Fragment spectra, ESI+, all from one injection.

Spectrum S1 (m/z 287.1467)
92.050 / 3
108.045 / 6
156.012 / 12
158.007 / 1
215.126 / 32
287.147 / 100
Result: C12H24NaO6+; most likely C12H24O6 as [M+Na]+. No structure assigned. Class: Carboxylic acids and derivatives. (p = 0.90). RT 2.8 min.
Ranked candidates for C12H24O6 [M+Na]+: 3-[2-[2-(2-propoxyethoxy)ethoxy]ethoxy]propanoic acid, CCCOCCOCCOCCOCCC(=O)O, p=0.49 | CC(C)OCCOCCOCCOCCC(=O)O, p=0.03 | CC(O)COC(C)COC(C)COC(C)C(=O)O (in silico), p=0.03 | none of these, p=0.45
Peaks: m/z 215.126 C9H20NaO4+ | m/z 287.147 C12H24NaO6+ precursor

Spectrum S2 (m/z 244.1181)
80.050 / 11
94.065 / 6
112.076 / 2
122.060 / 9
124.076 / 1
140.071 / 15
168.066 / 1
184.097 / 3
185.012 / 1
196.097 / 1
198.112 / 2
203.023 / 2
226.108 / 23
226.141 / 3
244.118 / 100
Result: Composition C11H18NO5+; not identified further. (p = 0.98). RT 0.7 min.
Peaks: m/z 80.050 C5H6N+ | m/z 94.065 C6H8N+ | m/z 112.076 C6H10NO+ | m/z 122.060 C7H8NO+ | m/z 124.076 C7H10NO+ | m/z 140.071 C7H10NO2+ | m/z 168.066 C8H10NO3+ | m/z 184.097 C9H14NO3+ | m/z 196.097 C10H14NO3+ | m/z 198.112 C10H16NO3+ | m/z 226.108 C11H16NO4+ | m/z 244.118 C11H18NO5+ precursor

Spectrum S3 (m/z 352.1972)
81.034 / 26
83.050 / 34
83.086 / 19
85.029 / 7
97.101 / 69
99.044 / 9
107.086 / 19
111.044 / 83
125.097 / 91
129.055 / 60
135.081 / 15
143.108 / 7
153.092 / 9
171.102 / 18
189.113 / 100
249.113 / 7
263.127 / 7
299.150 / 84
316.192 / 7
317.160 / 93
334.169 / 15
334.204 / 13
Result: C15H30NO8+; most likely C15H26O8 as [M+NH4]+. No structure assigned. (p = 1.00). RT 2.9 min.
Peaks: m/z 81.034 C5H5O+ | m/z 83.050 C5H7O+ | m/z 83.086 C6H11+ | m/z 85.029 C4H5O2+ | m/z 97.101 C7H13+ | m/z 99.044 C5H7O2+ | m/z 107.086 C8H11+ | m/z 111.044 C6H7O2+ | m/z 129.055 C6H9O3+ | m/z 143.108 C8H15O2+ | m/z 153.092 C9H13O2+ | m/z 171.102 C9H15O3+ | m/z 189.113 C9H17O4+ | m/z 249.113 C14H17O4+ | m/z 263.127 C15H19O4+ | m/z 299.150 C15H23O6+ | m/z 317.160 C15H25O7+

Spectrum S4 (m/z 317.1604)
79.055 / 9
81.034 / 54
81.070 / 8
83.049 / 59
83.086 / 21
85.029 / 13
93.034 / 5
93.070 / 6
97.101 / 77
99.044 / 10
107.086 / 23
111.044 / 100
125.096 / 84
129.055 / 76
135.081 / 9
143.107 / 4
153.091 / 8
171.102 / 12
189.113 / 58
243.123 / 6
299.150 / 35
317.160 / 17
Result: Composition C15H25O7+; not identified further. (p = 0.99). RT 2.9 min.
Peaks: m/z 79.055 C6H7+ | m/z 81.034 C5H5O+ | m/z 81.070 C6H9+ | m/z 83.049 C5H7O+ | m/z 83.086 C6H11+ | m/z 85.029 C4H5O2+ | m/z 93.034 C6H5O+ | m/z 93.070 C7H9+ | m/z 97.101 C7H13+ | m/z 99.044 C5H7O2+ | m/z 107.086 C8H11+ | m/z 111.044 C6H7O2+ | m/z 129.055 C6H9O3+ | m/z 143.107 C8H15O2+ | m/z 153.091 C9H13O2+ | m/z 171.102 C9H15O3+ | m/z 189.113 C9H17O4+ | m/z 243.123 C12H19O5+ | m/z 299.150 C15H23O6+ | m/z 317.160 C15H25O7+ precursor

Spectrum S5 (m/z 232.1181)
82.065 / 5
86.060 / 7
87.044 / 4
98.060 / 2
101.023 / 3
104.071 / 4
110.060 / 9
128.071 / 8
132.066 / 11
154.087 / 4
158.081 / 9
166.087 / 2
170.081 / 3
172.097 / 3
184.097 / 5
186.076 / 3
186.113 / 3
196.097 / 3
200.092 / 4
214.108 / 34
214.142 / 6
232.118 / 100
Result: C10H18NO5+; most likely C10H17NO5 as [M+H]+. No structure assigned. (p = 0.72). RT 0.4 min.
Peaks: m/z 82.065 C5H8N+ | m/z 86.060 C4H8NO+ | m/z 87.044 C4H7O2+ | m/z 98.060 C5H8NO+ | m/z 101.023 C4H5O3+ | m/z 104.071 C4H10NO2+ | m/z 110.060 C6H8NO+ | m/z 128.071 C6H10NO2+ | m/z 132.066 C5H10NO3+ | m/z 154.087 C8H12NO2+ | m/z 158.081 C7H12NO3+ | m/z 166.087 C9H12NO2+ | m/z 170.081 C8H12NO3+ | m/z 172.097 C8H14NO3+ | m/z 184.097 C9H14NO3+ | m/z 186.076 C8H12NO4+ | m/z 186.113 C9H16NO3+ | m/z 196.097 C10H14NO3+ | m/z 200.092 C9H14NO4+ | m/z 214.108 C10H16NO4+ | m/z 232.118 C10H18NO5+ precursor

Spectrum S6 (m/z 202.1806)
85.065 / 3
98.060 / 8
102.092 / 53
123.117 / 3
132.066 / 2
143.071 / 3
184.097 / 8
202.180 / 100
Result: C11H23NO2, [M+H]+: 4-Hydroxy-1-(2-hydroxyethyl)-2,2,6,6-tetramethylpiperidine or an isomer (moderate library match). CC1(C)CC(O)CC(C)(C)N1CCO. RT 0.4 min.
Peaks: m/z 85.065 C5H9O+ | m/z 102.092 C5H12NO+ | m/z 123.117 C9H15+ | m/z 202.180 C11H24NO2+ precursor

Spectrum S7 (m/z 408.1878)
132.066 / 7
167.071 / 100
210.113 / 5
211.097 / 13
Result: C17H30NO10+; most likely C17H26O10 as [M+NH4]+. No structure assigned. (p = 0.95). RT 0.6 min.
Ranked candidates for C17H26O10 [M+NH4]+: COc1cc(CC(O)CO)cc(OC)c1OC1OC(CO)C(O)C(O)C1O, p=0.52 | Todatriol glucoside, COc1cc(CC(O)COC2OC(CO)C(O)C(O)C2O)cc(O)c1OC, p=0.10 | COc1cc(CC(O)COC2OC(CO)C(O)C(O)C2O)cc(OC)c1O, p=0.06 | none of these, p=0.32
Peaks: m/z 167.071 C9H11O3+ | m/z 210.113 C11H16NO3+ | m/z 211.097 C11H15O4+

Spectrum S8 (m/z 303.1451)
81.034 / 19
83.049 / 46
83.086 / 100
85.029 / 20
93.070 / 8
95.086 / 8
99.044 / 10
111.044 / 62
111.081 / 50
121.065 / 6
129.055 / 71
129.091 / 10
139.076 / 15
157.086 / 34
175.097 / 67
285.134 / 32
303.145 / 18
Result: C14H23O7+; most likely C14H22O7 as [M+H]+. No structure assigned. (p = 0.86). RT 2.6 min.
Ranked candidates for C14H22O7 [M+H]+: O=C(O)CCCCCCC(=O)OC1COC2C(O)COC12 (in silico), p=0.11 | none of these, p=0.89
Peaks: m/z 81.034 C5H5O+ | m/z 83.049 C5H7O+ | m/z 83.086 C6H11+ | m/z 85.029 C4H5O2+ | m/z 93.070 C7H9+ | m/z 95.086 C7H11+ | m/z 99.044 C5H7O2+ | m/z 111.044 C6H7O2+ | m/z 111.081 C7H11O+ | m/z 121.065 C8H9O+ | m/z 129.055 C6H9O3+ | m/z 129.091 C7H13O2+ | m/z 139.076 C8H11O2+ | m/z 157.086 C8H13O3+ | m/z 175.097 C8H15O4+ | m/z 285.134 C14H21O6+ | m/z 303.145 C14H23O7+ precursor

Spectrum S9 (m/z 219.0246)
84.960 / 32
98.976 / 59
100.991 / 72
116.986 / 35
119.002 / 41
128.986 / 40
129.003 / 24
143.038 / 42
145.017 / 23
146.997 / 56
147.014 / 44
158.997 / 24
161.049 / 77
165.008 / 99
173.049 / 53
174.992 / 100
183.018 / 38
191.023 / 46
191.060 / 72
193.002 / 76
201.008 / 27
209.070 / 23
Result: No confident match or formula. RT 0.4 min.

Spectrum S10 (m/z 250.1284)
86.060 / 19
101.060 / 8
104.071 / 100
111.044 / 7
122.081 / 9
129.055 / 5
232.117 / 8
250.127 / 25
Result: C10H20NO6+; most likely C10H19NO6 as [M+H]+. No structure assigned. (p = 0.87). RT 0.4 min.
Peaks: m/z 86.060 C4H8NO+ | m/z 101.060 C5H9O2+ | m/z 104.071 C4H10NO2+ | m/z 111.044 C6H7O2+ | m/z 122.081 C4H12NO3+ | m/z 129.055 C6H9O3+ | m/z 250.127 C10H20NO6+ precursor

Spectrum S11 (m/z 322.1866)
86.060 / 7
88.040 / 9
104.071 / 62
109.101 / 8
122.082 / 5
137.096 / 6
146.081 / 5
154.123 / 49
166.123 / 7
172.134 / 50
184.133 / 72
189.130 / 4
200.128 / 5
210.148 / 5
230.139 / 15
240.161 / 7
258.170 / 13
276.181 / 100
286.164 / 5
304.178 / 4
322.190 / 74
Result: No confident match or formula. RT 1.0 min.

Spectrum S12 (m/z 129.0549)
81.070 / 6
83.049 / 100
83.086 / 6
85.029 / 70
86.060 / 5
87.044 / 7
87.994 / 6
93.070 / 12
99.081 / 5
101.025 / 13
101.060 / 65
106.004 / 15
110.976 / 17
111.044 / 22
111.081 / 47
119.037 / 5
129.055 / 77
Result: Composition C6H9O3+; not identified further. (p = 1.00). RT 0.5 min.
Peaks: m/z 83.049 C5H7O+ | m/z 85.029 C4H5O2+ | m/z 87.044 C4H7O2+ | m/z 101.060 C5H9O2+ | m/z 111.044 C6H7O2+ | m/z 129.055 C6H9O3+ precursor

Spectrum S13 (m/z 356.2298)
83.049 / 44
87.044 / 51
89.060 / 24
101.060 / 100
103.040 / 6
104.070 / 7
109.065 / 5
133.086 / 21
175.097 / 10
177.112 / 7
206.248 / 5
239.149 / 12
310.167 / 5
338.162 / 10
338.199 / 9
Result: C15H34NO8+; most likely C15H30O8 as [M+NH4]+. No structure assigned. (p = 0.97). RT 2.4 min.
Peaks: m/z 83.049 C5H7O+ | m/z 87.044 C4H7O2+ | m/z 89.060 C4H9O2+ | m/z 101.060 C5H9O2+ | m/z 103.040 C4H7O3+ | m/z 109.065 C7H9O+ | m/z 133.086 C6H13O3+ | m/z 175.097 C8H15O4+ | m/z 177.112 C8H17O4+ | m/z 239.149 C10H23O6+

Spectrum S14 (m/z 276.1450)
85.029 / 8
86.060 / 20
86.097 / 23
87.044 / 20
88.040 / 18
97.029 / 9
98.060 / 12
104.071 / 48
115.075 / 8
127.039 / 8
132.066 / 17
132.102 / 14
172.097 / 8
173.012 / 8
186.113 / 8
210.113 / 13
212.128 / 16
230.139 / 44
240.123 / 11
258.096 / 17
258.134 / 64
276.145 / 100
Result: C12H22NO6+; most likely C12H21NO6 as [M+H]+. No structure assigned. (p = 0.84). RT 0.5 min.
Peaks: m/z 85.029 C4H5O2+ | m/z 86.060 C4H8NO+ | m/z 86.097 C5H12N+ | m/z 87.044 C4H7O2+ | m/z 88.040 C3H6NO2+ | m/z 97.029 C5H5O2+ | m/z 98.060 C5H8NO+ | m/z 104.071 C4H10NO2+ | m/z 115.075 C6H11O2+ | m/z 127.039 C6H7O3+ | m/z 132.066 C5H10NO3+ | m/z 132.102 C6H14NO2+ | m/z 172.097 C8H14NO3+ | m/z 186.113 C9H16NO3+ | m/z 210.113 C11H16NO3+ | m/z 212.128 C11H18NO3+ | m/z 230.139 C11H20NO4+ | m/z 240.123 C12H18NO4+ | m/z 258.134 C12H20NO5+ | m/z 276.145 C12H22NO6+ precursor

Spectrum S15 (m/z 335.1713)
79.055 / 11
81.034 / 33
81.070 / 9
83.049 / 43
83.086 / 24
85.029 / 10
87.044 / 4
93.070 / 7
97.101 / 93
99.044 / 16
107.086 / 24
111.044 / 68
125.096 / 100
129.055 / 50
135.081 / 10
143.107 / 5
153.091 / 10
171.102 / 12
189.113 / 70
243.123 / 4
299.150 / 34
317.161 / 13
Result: C15H27O8+; most likely C15H26O8 as [M+H]+. No structure assigned. (p = 0.86). RT 2.7 min.
Peaks: m/z 79.055 C6H7+ | m/z 81.034 C5H5O+ | m/z 81.070 C6H9+ | m/z 83.049 C5H7O+ | m/z 83.086 C6H11+ | m/z 85.029 C4H5O2+ | m/z 87.044 C4H7O2+ | m/z 93.070 C7H9+ | m/z 97.101 C7H13+ | m/z 99.044 C5H7O2+ | m/z 107.086 C8H11+ | m/z 111.044 C6H7O2+ | m/z 129.055 C6H9O3+ | m/z 143.107 C8H15O2+ | m/z 153.091 C9H13O2+ | m/z 171.102 C9H15O3+ | m/z 189.113 C9H17O4+ | m/z 243.123 C12H19O5+ | m/z 299.150 C15H23O6+ | m/z 317.161 C15H25O7+

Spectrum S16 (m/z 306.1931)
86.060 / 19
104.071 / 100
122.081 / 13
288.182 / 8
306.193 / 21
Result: C14H28NO6+; most likely C14H27NO6 as [M+H]+. No structure assigned. Class: Fatty Acyls. (p = 0.99). RT 2.8 min.
Ranked candidates for C14H27NO6 [M+H]+: 10-[bis(2-hydroxyethyl)amino]oxy-10-oxodecanoic acid, O=C(O)CCCCCCCCC(=O)ON(CCO)CCO, p=0.13 | O=C(O)CCCCCCCCC(=O)NC(CO)(CO)CO (in silico), p=0.10 | none of these, p=0.77
Peaks: m/z 86.060 C4H8NO+ | m/z 104.071 C4H10NO2+ | m/z 122.081 C4H12NO3+ | m/z 288.182 C14H26NO5+ | m/z 306.193 C14H28NO6+ precursor

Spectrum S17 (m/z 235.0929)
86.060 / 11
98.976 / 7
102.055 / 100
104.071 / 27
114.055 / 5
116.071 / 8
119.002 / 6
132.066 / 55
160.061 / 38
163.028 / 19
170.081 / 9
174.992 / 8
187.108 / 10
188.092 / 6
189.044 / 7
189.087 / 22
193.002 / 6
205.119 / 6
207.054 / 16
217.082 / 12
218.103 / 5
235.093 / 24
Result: C8H15N2O6+; most likely C8H14N2O6 as [M+H]+. No structure assigned. Class: Carboxylic acids and derivatives. (p = 0.97). RT 0.4 min.
Ranked candidates for C8H14N2O6 [M+H]+: Ethylenediaminetriacetic acid, O=C(O)CNCCN(CC(=O)O)CC(=O)O, p=0.44 | CN(CCN(CC(=O)O)CC(=O)O)C(=O)O, p=0.05 | none of these, p=0.51
Peaks: m/z 86.060 C4H8NO+ | m/z 102.055 C4H8NO2+ | m/z 104.071 C4H10NO2+ | m/z 114.055 C5H8NO2+ | m/z 116.071 C5H10NO2+ | m/z 132.066 C5H10NO3+ | m/z 160.061 C6H10NO4+ | m/z 189.087 C7H13N2O4+ | m/z 217.082 C8H13N2O5+ | m/z 235.093 C8H15N2O6+ precursor

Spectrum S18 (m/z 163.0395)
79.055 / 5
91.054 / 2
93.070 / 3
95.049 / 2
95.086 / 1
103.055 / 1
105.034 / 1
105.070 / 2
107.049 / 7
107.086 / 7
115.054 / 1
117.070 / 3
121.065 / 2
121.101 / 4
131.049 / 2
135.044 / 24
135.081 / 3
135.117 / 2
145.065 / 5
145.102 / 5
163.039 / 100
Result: Composition C9H7O3+; not identified further. (p = 1.00). RT 2.7 min.
Peaks: m/z 79.055 C6H7+ | m/z 91.054 C7H7+ | m/z 105.034 C7H5O+ | m/z 107.049 C7H7O+ | m/z 135.044 C8H7O2+ | m/z 163.039 C9H7O3+ precursor

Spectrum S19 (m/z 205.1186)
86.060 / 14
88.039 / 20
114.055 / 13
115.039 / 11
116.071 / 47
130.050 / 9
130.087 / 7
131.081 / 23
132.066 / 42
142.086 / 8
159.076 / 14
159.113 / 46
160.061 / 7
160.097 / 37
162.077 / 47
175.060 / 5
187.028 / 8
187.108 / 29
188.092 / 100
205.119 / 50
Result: C8H17N2O4+; most likely C8H16N2O4 as [M+H]+. No structure assigned. (p = 0.91). RT 0.5 min.
Peaks: m/z 86.060 C4H8NO+ | m/z 88.039 C3H6NO2+ | m/z 114.055 C5H8NO2+ | m/z 115.039 C5H7O3+ | m/z 116.071 C5H10NO2+ | m/z 130.050 C5H8NO3+ | m/z 130.087 C6H12NO2+ | m/z 131.081 C5H11N2O2+ | m/z 132.066 C5H10NO3+ | m/z 142.086 C7H12NO2+ | m/z 159.076 C6H11N2O3+ | m/z 159.113 C7H15N2O2+ | m/z 160.061 C6H10NO4+ | m/z 160.097 C7H14NO3+ | m/z 162.077 C6H12NO4+ | m/z 187.108 C8H15N2O3+ | m/z 188.092 C8H14NO4+ | m/z 205.119 C8H17N2O4+ precursor

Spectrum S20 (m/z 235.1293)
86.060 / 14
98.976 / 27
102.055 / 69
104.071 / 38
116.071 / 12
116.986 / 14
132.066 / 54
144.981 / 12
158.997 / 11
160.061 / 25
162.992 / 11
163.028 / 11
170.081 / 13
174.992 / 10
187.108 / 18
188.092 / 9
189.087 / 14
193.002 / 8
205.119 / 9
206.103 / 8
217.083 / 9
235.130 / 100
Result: Composition C9H19N2O5+; not identified further. (p = 0.99). RT 0.3 min.
Peaks: m/z 86.060 C4H8NO+ | m/z 102.055 C4H8NO2+ | m/z 104.071 C4H10NO2+ | m/z 116.071 C5H10NO2+ | m/z 132.066 C5H10NO3+ | m/z 160.061 C6H10NO4+ | m/z 170.081 C8H12NO3+ | m/z 187.108 C8H15N2O3+ | m/z 188.092 C8H14NO4+ | m/z 189.087 C7H13N2O4+ | m/z 205.119 C8H17N2O4+ | m/z 206.103 C8H16NO5+ | m/z 235.130 C9H19N2O5+ precursor

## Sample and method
Organism listed for the study: Homo sapiens
Mass spectrometer: Q Exactive
Extract: ethanol
Setting: house
Material: surface swab
Study: Homechem LCMS data
Tags: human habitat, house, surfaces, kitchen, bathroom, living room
